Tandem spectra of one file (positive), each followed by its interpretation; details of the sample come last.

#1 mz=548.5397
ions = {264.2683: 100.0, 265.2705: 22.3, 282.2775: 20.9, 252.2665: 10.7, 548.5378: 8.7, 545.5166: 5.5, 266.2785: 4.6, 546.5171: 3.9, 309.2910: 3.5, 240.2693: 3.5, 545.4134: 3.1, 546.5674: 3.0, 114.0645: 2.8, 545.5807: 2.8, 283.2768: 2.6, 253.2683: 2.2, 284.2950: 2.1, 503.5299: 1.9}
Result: Cer 18:1;O2/18:0, C36H71NO3, [M+H-H2O]+; ceramide by its class-specific fragments. Double-bond positions are not determined. tR 12.1 min.
Peak formulas, by exact mass: 252.2665 C17H34N+ | 264.2683 C18H34N+ | 282.2775 C18H36NO+ | 548.5378 C36H70NO2+ (precursor)

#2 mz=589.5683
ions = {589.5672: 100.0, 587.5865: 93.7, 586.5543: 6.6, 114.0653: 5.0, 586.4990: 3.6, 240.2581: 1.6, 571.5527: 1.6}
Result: Not annotated. tR 12.6 min.

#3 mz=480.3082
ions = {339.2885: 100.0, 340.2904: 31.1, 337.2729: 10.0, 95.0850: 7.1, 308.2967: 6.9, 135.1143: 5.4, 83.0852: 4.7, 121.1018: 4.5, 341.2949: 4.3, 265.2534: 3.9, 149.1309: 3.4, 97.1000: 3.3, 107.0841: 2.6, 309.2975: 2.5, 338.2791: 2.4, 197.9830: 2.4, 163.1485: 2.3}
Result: Level 3: LPE 18:1 | C23H46NO7P | [M+H]+. tR 13.2 min.
Peak formulas, by exact mass: 83.0852 C6H11+ | 95.0850 C7H11+ | 337.2729 C21H37O3+ | 339.2885 C21H39O3+

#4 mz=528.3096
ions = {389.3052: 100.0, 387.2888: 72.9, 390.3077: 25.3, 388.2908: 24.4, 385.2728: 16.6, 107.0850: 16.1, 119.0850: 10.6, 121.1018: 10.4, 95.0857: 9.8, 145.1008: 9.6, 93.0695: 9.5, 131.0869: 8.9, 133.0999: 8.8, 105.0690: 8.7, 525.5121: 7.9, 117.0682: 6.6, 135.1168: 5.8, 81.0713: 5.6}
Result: Lipid: LPE 22:5 (C27H46NO7P, [M+H]+). tR 13.2 min.
Peak formulas, by exact mass: 93.0695 C7H9+ | 95.0857 C7H11+ | 105.0690 C8H9+ | 107.0850 C8H11+ | 119.0850 C9H11+ | 133.0999 C10H13+ | 135.1168 C10H15+ | 145.1008 C11H13+ | 385.2728 C25H37O3+ | 387.2888 C25H39O3+

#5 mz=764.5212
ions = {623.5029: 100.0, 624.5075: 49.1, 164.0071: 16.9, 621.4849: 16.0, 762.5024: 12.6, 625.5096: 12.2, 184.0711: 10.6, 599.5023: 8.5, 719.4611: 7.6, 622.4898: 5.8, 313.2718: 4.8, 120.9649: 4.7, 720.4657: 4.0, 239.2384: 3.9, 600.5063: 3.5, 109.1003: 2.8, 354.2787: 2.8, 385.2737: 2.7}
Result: Composition C43H75NO8P+; not identified further. Likely class: Glycerophospholipids. tR 13.1 min.
Peak formulas, by exact mass: 184.0711 C9H12O4+• | 313.2718 C19H37O3+ | 623.5029 C41H67O4+ | 719.4611 C41H68O8P+ (loss of C2H7N)

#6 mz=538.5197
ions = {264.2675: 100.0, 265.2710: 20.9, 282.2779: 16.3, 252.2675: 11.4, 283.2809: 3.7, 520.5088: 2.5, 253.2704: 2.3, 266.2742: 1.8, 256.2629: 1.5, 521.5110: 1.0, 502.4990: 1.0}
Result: ceramide; Cer 18:1;O2/16:0; C34H67NO3; [M+H]+. tR 11.4 min.
Peak formulas, by exact mass: 252.2675 C17H34N+ | 264.2675 C18H34N+ | 282.2779 C18H36NO+

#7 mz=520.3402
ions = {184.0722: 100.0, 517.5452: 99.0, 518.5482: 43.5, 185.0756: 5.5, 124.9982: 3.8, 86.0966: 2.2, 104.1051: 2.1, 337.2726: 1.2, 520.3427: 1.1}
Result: [M+H]+ of LPC 18:2, C26H50NO7P (rule-based lipid annotation). tR 13.2 min.
Peak formulas, by exact mass: 184.0722 C5H15NO4P+ | 520.3427 C26H51NO7P+ (precursor)

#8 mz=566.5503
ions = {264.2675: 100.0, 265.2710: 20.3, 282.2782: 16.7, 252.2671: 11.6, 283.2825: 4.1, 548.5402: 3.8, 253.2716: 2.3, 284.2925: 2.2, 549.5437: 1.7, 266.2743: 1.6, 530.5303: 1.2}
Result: Level 3: Cer 18:1;O2/18:0 | C36H71NO3 | [M+H]+. tR 12.1 min.
Peak formulas, by exact mass: 252.2671 C17H34N+ | 264.2675 C18H34N+ | 282.2782 C18H36NO+

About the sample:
Source given for the study: food metagenome
Mass spectrometer: maXis
This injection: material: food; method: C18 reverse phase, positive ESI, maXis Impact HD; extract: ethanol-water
Data set: GFOP - Food - Plate1-26;28
Repository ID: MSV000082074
